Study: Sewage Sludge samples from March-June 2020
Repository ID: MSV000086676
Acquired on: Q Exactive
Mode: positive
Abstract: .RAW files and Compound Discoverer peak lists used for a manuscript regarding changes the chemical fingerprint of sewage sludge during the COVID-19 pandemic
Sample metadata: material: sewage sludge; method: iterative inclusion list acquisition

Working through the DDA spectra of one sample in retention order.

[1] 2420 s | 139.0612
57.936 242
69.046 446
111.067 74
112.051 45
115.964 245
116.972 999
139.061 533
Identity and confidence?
Unassigned.

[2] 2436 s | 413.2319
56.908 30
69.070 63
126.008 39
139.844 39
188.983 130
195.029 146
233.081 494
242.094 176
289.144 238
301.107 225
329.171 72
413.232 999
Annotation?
No confident match or formula.

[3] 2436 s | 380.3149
55.055 58 C4H7+
67.055 60 C5H7+
71.086 68 C5H11+
72.081 999 C4H10N+
81.070 70 C6H9+
95.086 72 C7H11+
102.935 57
116.130 46
118.086 635 C5H12NO2+
170.152 58
271.831 45
284.913 51
372.099 58
380.315 119 C23H42NO3+ precursor
Best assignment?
C23H42NO3+; most likely C23H41NO3 as [M+H]+. No structure assigned.

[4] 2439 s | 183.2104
57.071 999 C4H9+ loss of C9H18
71.086 621 C5H11+ loss of C8H16
78.967 67
81.070 44
85.102 244 C6H13+ loss of C7H14
113.964 158
131.974 162
132.959 378
136.973 123
141.959 58
155.975 377
177.956 240
Which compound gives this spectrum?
Composition C13H27+; not identified further.

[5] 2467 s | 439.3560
57.071 204 C4H9+
71.086 154 C5H11+
81.070 280 C6H9+
85.102 106 C6H13+
89.060 597
90.064 160
93.071 177 C7H9+
95.086 594 C7H11+
107.086 361 C8H11+
109.101 385 C8H13+
119.086 332 C9H11+
121.101 399 C9H13+
123.117 231 C9H15+
133.086 210
133.101 281 C10H13+
135.117 365 C10H15+
137.132 153 C10H17+
147.117 249 C11H15+
149.132 340 C11H17+
161.133 153 C12H17+
163.148 222 C12H19+
175.148 145 C13H19+
177.164 141 C13H21+
189.164 504 C14H21+
191.179 999 C14H23+
201.163 163 C15H21+
203.179 916 C15H23+
205.195 425 C15H25+
215.180 228 C16H23+
217.196 121 C16H25+
247.169 108
249.186 213 C16H25O2+ loss of C14H22
261.185 127 C17H25O2+ loss of C13H22
393.352 187 C29H45+ loss of CH2O2
422.355 369 C30H46O+•
439.356 759 C30H47O2+ precursor
Identity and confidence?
Composition C30H47O2+; not identified further.

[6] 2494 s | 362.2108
57.071 56 C4H9+ from *CCCC
71.086 89 C5H11+
72.101 45
90.928 52
105.034 247 C7H5O+
119.086 95
120.089 78
194.794 53
204.081 123 C15H10N+ from *C(C#N)=C(c1ccccc1)c1ccccc1
232.076 999 C16H10NO+ from *C(=O)C(C#N)=C(c1ccccc1)c1ccccc1
250.086 668 C16H12NO2+ from *OC(=O)C(C#N)=C(c1ccccc1)c1ccccc1
265.008 50
What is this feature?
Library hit: Octocrylene; C24H27NO2; [M+H]+; c1cccc(C(=C(C#N)C(=O)OCC(CC)CCCC)c2ccccc2)c1.

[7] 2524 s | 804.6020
57.071 422 C4H9+
71.086 267 C5H11+
73.065 149 C4H9O+
85.102 178 C6H13+
87.045 124 C4H7O2+
89.060 999 C4H9O2+
117.092 81 C6H13O2+
133.086 297 C6H13O3+
143.979 84
177.112 126 C8H17O4+
249.739 71
259.224 75
269.234 81
273.179 66
529.868 76
558.330 93
681.558 85
681.662 94
787.576 143
804.604 604 C40H86NO14+ precursor
What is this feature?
C40H86NO14+; most likely C40H82O14 as [M+NH4]+. No structure assigned.
Structure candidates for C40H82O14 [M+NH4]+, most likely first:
- CCCCCCCCCCCCCCOCCOCCOCCOCCOCCOCCOCCOCCOCCOCCOCCOCCOCCO: 51%
- none of these: 49%

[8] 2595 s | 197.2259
57.071 999 C4H9+ loss of C10H20
71.086 624 C5H11+ loss of C9H18
80.939 50
85.102 240 C6H13+ loss of C8H16
97.046 54
177.151 59
Which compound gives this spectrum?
Composition C14H29+; not identified further.
Structure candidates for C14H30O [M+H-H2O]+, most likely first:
- tetradecan-1-ol, CCCCCCCCCCCCCCO: 25%
- none of these: 75%

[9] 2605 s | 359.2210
57.071 68 C4H9+
78.917 43
115.910 57
163.039 123 C9H7O3+ loss of C13H24O
181.050 233 C9H9O4+ loss of C13H22
209.018 42
218.887 46
219.101 999 C13H15O3+ loss of C9H16O
275.164 170
294.983 62
359.221 178 C22H31O4+ precursor
Which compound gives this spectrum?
Composition C22H31O4+; not identified further.

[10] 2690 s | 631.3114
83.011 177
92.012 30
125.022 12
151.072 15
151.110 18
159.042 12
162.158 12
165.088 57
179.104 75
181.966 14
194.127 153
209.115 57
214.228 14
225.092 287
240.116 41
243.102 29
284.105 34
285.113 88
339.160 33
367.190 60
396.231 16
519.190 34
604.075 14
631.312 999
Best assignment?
Not annotated.

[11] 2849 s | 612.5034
57.071 216 C4H9+
71.086 258 C5H11+
73.066 72 C4H9O+
85.102 224 C6H13+
89.060 999
92.012 114
97.102 68 C7H13+
133.086 364
177.113 194
392.783 73
442.874 65
551.422 63
595.476 468
612.500 355 C32H70NO9+ precursor
What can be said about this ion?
C32H70NO9+; most likely C32H66O9 as [M+NH4]+. No structure assigned.
Structure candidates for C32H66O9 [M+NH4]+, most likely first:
- CCCCCCCCCCCCCCCCOCCOCCOCCOCCOCCOCCOCCOCCO: 49%
- none of these: 51%

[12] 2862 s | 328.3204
58.066 195 C3H8N+
71.086 64 C5H11+
73.983 53
104.071 307 C4H10NO2+
328.321 999 C20H42NO2+ precursor
Identity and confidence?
Composition C20H42NO2+; not identified further.

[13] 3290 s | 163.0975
54.035 999 C3H4N+ loss of C5H7N3
81.045 691 C4H5N2+ loss of C4H6N2
82.053 407
95.061 59 C5H7N2+ loss of C3H4N2
97.077 51 C5H9N2+ loss of C3H2N2
98.072 74 C4H8N3+ loss of C4H3N
122.071 861 C6H8N3+ loss of C2H3N
123.079 370 C6H9N3+•
136.087 306 C7H10N3+ loss of HCN
140.082 359
163.098 830 C8H11N4+ precursor
What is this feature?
Composition C8H11N4+; not identified further.
